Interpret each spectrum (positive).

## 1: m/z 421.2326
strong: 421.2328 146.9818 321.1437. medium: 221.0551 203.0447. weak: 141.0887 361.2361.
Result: Likely formula C18H39O7P ([M+Na]+, ion C18H39NaO7P+). Elutes at 604 s.
Peak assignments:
  m/z 141.0887 C6H14NaO2+
  m/z 146.9818 C2H5NaO4P+
  m/z 203.0447 C6H13NaO4P+
  m/z 221.0551 C6H15NaO5P+
  m/z 321.1437 C12H27NaO6P+
  m/z 421.2328 precursor
Possible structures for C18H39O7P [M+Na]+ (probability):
  Tri(butoxyethyl)phosphate, CCCCOCCOP(=O)(OCCOCCCC)OCCOCCCC (0.17)
  other (0.83)

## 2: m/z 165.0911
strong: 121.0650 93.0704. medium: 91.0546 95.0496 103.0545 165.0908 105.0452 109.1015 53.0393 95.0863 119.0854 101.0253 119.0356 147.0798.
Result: Composition C10H13O2+; not identified further. Elutes at 604 s.
Peak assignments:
  m/z 53.0393 C4H5+
  m/z 91.0546 C7H7+
  m/z 93.0704 C7H9+
  m/z 95.0496 C6H7O+
  m/z 95.0863 C7H11+
  m/z 103.0545 C8H7+
  m/z 109.1015 C8H13+
  m/z 119.0854 C9H11+
  m/z 121.0650 C8H9O+
  m/z 165.0908 precursor

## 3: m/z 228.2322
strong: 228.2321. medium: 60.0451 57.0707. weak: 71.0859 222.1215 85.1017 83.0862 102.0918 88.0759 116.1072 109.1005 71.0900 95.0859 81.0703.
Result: Composition C14H30NO+; not identified further. Elutes at 614 s.
Peak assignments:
  m/z 57.0707 C4H9+
  m/z 60.0451 C2H6NO+
  m/z 71.0859 C5H11+
  m/z 81.0703 C6H9+
  m/z 83.0862 C6H11+
  m/z 85.1017 C6H13+
  m/z 88.0759 C4H10NO+
  m/z 95.0859 C7H11+
  m/z 102.0918 C5H12NO+
  m/z 109.1005 C8H13+
  m/z 116.1072 C6H14NO+
  m/z 228.2321 precursor
Possible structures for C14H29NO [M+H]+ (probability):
  N-dodecylacetamide, CCCCCCCCCCCCNC(C)=O (0.13)
  other (0.87)

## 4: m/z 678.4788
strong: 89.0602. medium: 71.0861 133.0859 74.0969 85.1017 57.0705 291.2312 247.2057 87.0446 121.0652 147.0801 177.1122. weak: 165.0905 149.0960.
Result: Composition C35H68NO11+; not identified further. Likely class: Phenol ethers. Elutes at 615 s.
Peak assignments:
  m/z 57.0705 C4H9+
  m/z 71.0861 C5H11+
  m/z 85.1017 C6H13+
  m/z 87.0446 C4H7O2+
  m/z 89.0602 C4H9O2+
  m/z 121.0652 C8H9O+
  m/z 133.0859 C6H13O3+
  m/z 147.0801 C10H11O+
  m/z 149.0960 C10H13O+
  m/z 177.1122 C8H17O4+
  m/z 247.2057 C17H27O+

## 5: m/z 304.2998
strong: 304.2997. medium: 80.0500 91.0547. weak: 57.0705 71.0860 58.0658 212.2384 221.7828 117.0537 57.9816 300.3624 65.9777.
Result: Composition C21H38N+; not identified further. Elutes at 619 s.
Peak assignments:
  m/z 57.0705 C4H9+
  m/z 58.0658 C3H8N+
  m/z 71.0860 C5H11+
  m/z 80.0500 C5H6N+
  m/z 91.0547 C7H7+
  m/z 212.2384 C14H30N+
  m/z 304.2997 precursor

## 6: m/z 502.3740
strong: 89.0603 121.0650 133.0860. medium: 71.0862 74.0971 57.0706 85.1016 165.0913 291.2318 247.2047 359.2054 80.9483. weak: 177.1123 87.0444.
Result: Composition C27H52NO7+; not identified further. Likely class: Benzene and substituted derivatives. Elutes at 620 s.
Peak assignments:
  m/z 57.0706 C4H9+
  m/z 71.0862 C5H11+
  m/z 85.1016 C6H13+
  m/z 87.0444 C4H7O2+
  m/z 121.0650 C8H9O+
  m/z 165.0913 C10H13O2+

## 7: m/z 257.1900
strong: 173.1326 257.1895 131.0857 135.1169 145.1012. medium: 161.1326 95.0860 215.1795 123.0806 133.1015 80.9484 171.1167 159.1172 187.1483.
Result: Composition C18H25O+; not identified further. Elutes at 620 s.
Peak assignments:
  m/z 95.0860 C7H11+
  m/z 123.0806 C8H11O+
  m/z 131.0857 C10H11+
  m/z 133.1015 C10H13+
  m/z 135.1169 C10H15+
  m/z 145.1012 C11H13+
  m/z 159.1172 C12H15+
  m/z 161.1326 C12H17+
  m/z 171.1167 C13H15+
  m/z 173.1326 C13H17+
  m/z 187.1483 C14H19+
  m/z 215.1795 C16H23+
  m/z 257.1895 precursor

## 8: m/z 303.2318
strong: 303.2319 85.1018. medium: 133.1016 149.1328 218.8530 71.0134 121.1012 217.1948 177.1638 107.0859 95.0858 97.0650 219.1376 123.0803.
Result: Composition C20H31O2+; not identified further. Elutes at 630 s.
Peak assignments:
  m/z 71.0134 C3H3O2+
  m/z 85.1018 C6H13+
  m/z 95.0858 C7H11+
  m/z 97.0650 C6H9O+
  m/z 107.0859 C8H11+
  m/z 121.1012 C9H13+
  m/z 123.0803 C8H11O+
  m/z 133.1016 C10H13+
  m/z 149.1328 C11H17+
  m/z 177.1638 C13H21+
  m/z 217.1948 C16H25+
  m/z 219.1376 C14H19O2+
  m/z 303.2319 precursor

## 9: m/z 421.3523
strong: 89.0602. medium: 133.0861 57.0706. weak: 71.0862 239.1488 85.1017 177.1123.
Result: Likely formula C23H48O6 ([M+H]+, ion C23H49O6+). Elutes at 640 s.
Peak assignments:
  m/z 57.0706 C4H9+
  m/z 71.0862 C5H11+
  m/z 85.1017 C6H13+
  m/z 239.1488 C10H23O6+
Possible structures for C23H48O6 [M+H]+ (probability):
  2-[2-[2-[2-(2-tridecoxyethoxy)ethoxy]ethoxy]ethoxy]ethanol, CCCCCCCCCCCCCOCCOCCOCCOCCOCCO (0.48)
  other (0.52)

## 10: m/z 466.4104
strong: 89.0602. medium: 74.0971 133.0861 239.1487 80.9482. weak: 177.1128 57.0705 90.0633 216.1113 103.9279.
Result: Composition C25H56NO6+; not identified further. Elutes at 640 s.
Peak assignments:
  m/z 57.0705 C4H9+
  m/z 239.1487 C10H23O6+

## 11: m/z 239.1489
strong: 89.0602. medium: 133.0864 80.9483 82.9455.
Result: Composition C10H23O6+; not identified further. Likely class: Organooxygen compounds. Possibly formed in the source. Elutes at 641 s.
Peak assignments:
  m/z 89.0602 C4H9O2+
  m/z 133.0864 C6H13O3+

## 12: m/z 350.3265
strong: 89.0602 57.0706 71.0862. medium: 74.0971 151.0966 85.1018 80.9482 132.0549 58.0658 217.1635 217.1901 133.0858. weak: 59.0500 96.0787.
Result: Composition C19H44NO4+; not identified further. Likely class: Organooxygen compounds. Elutes at 646 s.
Peak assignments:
  m/z 57.0706 C4H9+
  m/z 59.0500 C3H7O+
  m/z 71.0862 C5H11+
  m/z 85.1018 C6H13+
  m/z 151.0966 C6H15O4+

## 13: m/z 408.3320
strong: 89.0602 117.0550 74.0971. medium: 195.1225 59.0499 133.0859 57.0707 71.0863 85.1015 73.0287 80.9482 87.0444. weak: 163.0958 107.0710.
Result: Composition C21H46NO6+; not identified further. Elutes at 650 s.
Peak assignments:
  m/z 57.0707 C4H9+
  m/z 59.0499 C3H7O+
  m/z 71.0863 C5H11+
  m/z 73.0287 C3H5O2+
  m/z 85.1015 C6H13+
  m/z 87.0444 C4H7O2+
  m/z 107.0710 C4H11O3+
  m/z 117.0550 C5H9O3+
  m/z 195.1225 C8H19O5+

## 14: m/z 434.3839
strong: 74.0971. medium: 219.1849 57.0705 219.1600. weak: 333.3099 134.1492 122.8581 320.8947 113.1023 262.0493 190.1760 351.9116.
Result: Composition C24H52NO5+; not identified further. This ion alone may not settle the call. Elutes at 654 s.
Peak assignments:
  m/z 57.0705 C4H9+
  m/z 74.0971 C4H12N+
  m/z 219.1600 C11H23O4+

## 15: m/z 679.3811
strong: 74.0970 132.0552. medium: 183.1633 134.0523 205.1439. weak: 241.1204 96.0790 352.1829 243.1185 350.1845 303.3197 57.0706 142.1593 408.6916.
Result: Unassigned. Elutes at 661 s.

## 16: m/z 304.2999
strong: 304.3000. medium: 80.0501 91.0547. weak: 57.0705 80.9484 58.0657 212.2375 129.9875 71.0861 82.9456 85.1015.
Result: Composition C21H38N+; not identified further. Elutes at 688 s.
Peak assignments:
  m/z 57.0705 C4H9+
  m/z 58.0657 C3H8N+
  m/z 71.0861 C5H11+
  m/z 80.0501 C5H6N+
  m/z 85.1015 C6H13+
  m/z 91.0547 C7H7+
  m/z 212.2375 C14H30N+
  m/z 304.3000 precursor

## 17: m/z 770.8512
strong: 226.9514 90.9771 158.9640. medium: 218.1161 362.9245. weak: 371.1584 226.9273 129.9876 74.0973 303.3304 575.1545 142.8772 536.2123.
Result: No confident match or formula. Elutes at 829 s.

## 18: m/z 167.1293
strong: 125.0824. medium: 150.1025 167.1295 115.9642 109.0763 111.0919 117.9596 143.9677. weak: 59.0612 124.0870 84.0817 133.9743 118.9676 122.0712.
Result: Composition C8H15N4+; not identified further. Elutes at 867 s.
Peak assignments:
  m/z 59.0612 C2H7N2+
  m/z 84.0817 C5H10N+
  m/z 109.0763 C6H9N2+
  m/z 111.0919 C6H11N2+
  m/z 122.0712 C6H8N3+
  m/z 124.0870 C6H10N3+
  m/z 125.0824 C5H9N4+
  m/z 150.1025 C8H12N3+
  m/z 167.1295 precursor

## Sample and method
Source given for the study: environmental samples
Instrument: Q Exactive
Preparation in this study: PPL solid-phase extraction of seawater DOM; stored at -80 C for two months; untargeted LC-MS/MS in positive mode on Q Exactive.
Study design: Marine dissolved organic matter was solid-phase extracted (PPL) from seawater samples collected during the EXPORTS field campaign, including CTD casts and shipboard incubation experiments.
Setting: shipboard incubation experiment
Material: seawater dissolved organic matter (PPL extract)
Method: LC-MS/MS positive mode, Q Exactive
Title: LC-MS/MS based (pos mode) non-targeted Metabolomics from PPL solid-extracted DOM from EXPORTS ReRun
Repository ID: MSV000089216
